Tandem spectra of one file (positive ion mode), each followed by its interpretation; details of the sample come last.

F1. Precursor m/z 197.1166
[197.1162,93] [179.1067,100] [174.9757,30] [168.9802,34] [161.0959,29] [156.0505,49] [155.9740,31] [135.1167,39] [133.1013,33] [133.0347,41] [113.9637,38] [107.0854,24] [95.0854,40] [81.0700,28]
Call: The ion is C11H17O3+. Confidence 1.00. Observed at 1.0 min.
Peak formulas, by exact mass: m/z 197.1162 C11H17O3+ precursor; m/z 179.1067 C11H15O2+ (loss of H2O); m/z 161.0959 C11H13O+ (loss of 2 H2O); m/z 135.1167 C10H15+ (loss of CH2O3); m/z 133.1013 C10H13+ (loss of CH2O2 + H2O); m/z 107.0854 C8H11+ (loss of C3H6O3); m/z 95.0854 C7H11+; m/z 81.0700 C6H9+
Structure candidates for C11H16O3 [M+H]+, most likely first: Loliolide, CC1(C)CC(O)CC2(C)OC(=O)C=C12, p=0.26; 3a-propyl-5,6,7,7a-tetrahydro-3H-1-benzofuran-2,4-dione, CCCC12CC(=O)OC1CCCC2=O, p=0.04; other, p=0.70

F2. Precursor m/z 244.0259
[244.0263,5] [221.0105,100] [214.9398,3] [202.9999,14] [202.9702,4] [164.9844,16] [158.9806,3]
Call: No annotation. Observed at 1.5 min.

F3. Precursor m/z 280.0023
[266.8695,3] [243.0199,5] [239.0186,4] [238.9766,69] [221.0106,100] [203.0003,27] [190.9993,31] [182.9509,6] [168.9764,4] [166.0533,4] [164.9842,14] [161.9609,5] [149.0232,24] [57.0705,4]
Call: Not annotated. Observed at 1.7 min.

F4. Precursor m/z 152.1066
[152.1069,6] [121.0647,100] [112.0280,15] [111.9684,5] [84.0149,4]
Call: The ion is C9H14NO+. Confidence 0.99. Observed at 1.8 min.
Peak formulas, by exact mass: m/z 152.1069 C9H14NO+ precursor; m/z 121.0647 C8H9O+ (loss of CH5N)

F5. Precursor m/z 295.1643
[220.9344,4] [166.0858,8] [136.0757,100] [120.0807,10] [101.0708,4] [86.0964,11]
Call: Neutral formula C15H22N2O4 ([M+H]+); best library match H-Tyr-Leu-OH, SMILES OC(=O)C(CC(C)C)NC(=O)C(N)Cc1ccc(O)cc1. The spectrum does not separate it from H-Tyr-Ile-OH (CCC(C)C(NC(=O)C(N)Cc1ccc(O)cc1)C(=O)O). Observed at 2.8 min.
Peak formulas, by exact mass: m/z 166.0858 C9H12NO2+; m/z 136.0757 C8H10NO+; m/z 120.0807 C8H10N+; m/z 86.0964 C5H12N+

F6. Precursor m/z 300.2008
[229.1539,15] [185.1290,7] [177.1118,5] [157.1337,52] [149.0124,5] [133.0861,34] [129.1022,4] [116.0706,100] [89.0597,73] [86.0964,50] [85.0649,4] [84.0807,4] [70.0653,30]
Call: The ion is C12H30NO7+. Class: Organooxygen compounds. Confidence 0.99. Observed at 2.8 min.
Peak formulas, by exact mass: m/z 133.0861 C6H13O3+; m/z 89.0597 C4H9O2+

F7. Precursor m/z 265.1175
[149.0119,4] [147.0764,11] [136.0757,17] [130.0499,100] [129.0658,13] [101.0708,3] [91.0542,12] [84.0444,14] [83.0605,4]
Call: [M+H]+, C13H16N2O4, N=C(O)CCC(N=C(O)Cc1ccccc1)C(=O)O, Phenylacetylglutamine [level 2] A positional isomer or stereoisomer could give the same spectrum. Observed at 3.1 min.
Peak formulas, by exact mass: m/z 147.0764 C5H11N2O3+; m/z 136.0757 C8H10NO+ (*N=C(O)Cc1ccccc1); m/z 130.0499 C5H8NO3+ (*C(CCC(=N)O)C(=O)O); m/z 129.0658 C5H9N2O2+; m/z 101.0708 C4H9N2O+; m/z 91.0542 C7H7+ benzyl/tropylium; m/z 84.0444 C4H6NO+; m/z 83.0605 C4H7N2+

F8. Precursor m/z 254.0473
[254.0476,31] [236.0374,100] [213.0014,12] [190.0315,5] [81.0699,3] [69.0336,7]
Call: Ion formula probably C11H12NO4S+. Confidence 0.80. Observed at 3.3 min.
Peak formulas, by exact mass: m/z 254.0476 C11H12NO4S+ precursor; m/z 236.0374 C11H10NO3S+ (loss of H2O); m/z 190.0315 C10H8NOS+ (loss of CH2O2 + H2O); m/z 69.0336 C4H5O+

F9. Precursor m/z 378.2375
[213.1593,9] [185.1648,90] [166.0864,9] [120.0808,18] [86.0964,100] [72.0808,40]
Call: Likely formula C20H31N3O4 ([M+H]+, ion C20H32N3O4+). Class: Polypeptides. Confidence 0.99. Observed at 3.6 min.
Peak formulas, by exact mass: m/z 213.1593 C11H21N2O2+; m/z 185.1648 C10H21N2O+; m/z 166.0864 C9H12NO2+; m/z 120.0808 C8H10N+; m/z 86.0964 C5H12N+; m/z 72.0808 C4H10N+
Structure candidates for C20H31N3O4 [M+H]+, most likely first: Ile-Val-Phe, CCC(C)C(N)C(=O)NC(C(=O)NC(Cc1ccccc1)C(=O)O)C(C)C, p=0.44; Leu-Val-Phe, CC(C)CC(N)C(=O)NC(C(=O)NC(Cc1ccccc1)C(=O)O)C(C)C, p=0.04; Val-Ile-Phe, CCC(C)C(NC(=O)C(N)C(C)C)C(=O)NC(Cc1ccccc1)C(=O)O, p=0.03; other, p=0.49

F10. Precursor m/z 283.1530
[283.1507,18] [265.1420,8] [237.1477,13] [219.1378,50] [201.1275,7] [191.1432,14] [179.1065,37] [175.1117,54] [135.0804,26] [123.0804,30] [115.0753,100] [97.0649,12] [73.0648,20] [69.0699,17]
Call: The ion is C15H23O5+. Confidence 1.00. Observed at 3.6 min.
Peak formulas, by exact mass: m/z 283.1507 C15H23O5+ precursor; m/z 237.1477 C14H21O3+ (loss of CH2O2); m/z 219.1378 C14H19O2+ (loss of CH2O2 + H2O); m/z 201.1275 C14H17O+ (loss of CH6O4); m/z 191.1432 C13H19O+ (loss of C2H4O4); m/z 179.1065 C11H15O2+; m/z 175.1117 C12H15O+; m/z 135.0804 C9H11O+; m/z 123.0804 C8H11O+; m/z 115.0753 C6H11O2+; m/z 97.0649 C6H9O+; m/z 73.0648 C4H9O+; m/z 69.0699 C5H9+

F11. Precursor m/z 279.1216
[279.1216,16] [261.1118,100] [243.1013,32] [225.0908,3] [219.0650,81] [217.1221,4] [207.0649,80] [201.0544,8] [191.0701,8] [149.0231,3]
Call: Likely formula C15H18O5 ([M+H]+, ion C15H19O5+). Confidence 0.94. Observed at 3.9 min.
Peak formulas, by exact mass: m/z 279.1216 C15H19O5+ precursor; m/z 261.1118 C15H17O4+ (loss of H2O); m/z 243.1013 C15H15O3+ (loss of 2 H2O); m/z 219.0650 C12H11O4+ (loss of C3H8O); m/z 207.0649 C11H11O4+ (loss of C4H8O); m/z 201.0544 C12H9O3+ (loss of C3H10O2); m/z 191.0701 C11H11O3+ (loss of C4H8O2)

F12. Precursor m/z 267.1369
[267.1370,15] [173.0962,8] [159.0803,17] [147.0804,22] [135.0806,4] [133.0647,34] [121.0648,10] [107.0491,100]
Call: The ion is C18H19O2+. Confidence 1.00. Observed at 4.2 min.
Peak formulas, by exact mass: m/z 267.1370 C18H19O2+ precursor; m/z 173.0962 C12H13O+ (loss of C6H6O); m/z 159.0803 C11H11O+; m/z 147.0804 C10H11O+; m/z 135.0806 C9H11O+; m/z 133.0647 C9H9O+; m/z 121.0648 C8H9O+; m/z 107.0491 C7H7O+

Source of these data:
Organism: Mandrillus sphinx
Mass spectrometer: Q Exactive
Preparation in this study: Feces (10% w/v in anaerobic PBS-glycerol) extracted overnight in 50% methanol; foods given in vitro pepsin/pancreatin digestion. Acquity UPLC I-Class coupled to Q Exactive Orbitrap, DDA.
Extract: 50% methanol
Method: LC-MS/MS, Q Exactive, DDA
Material: feces
Dataset: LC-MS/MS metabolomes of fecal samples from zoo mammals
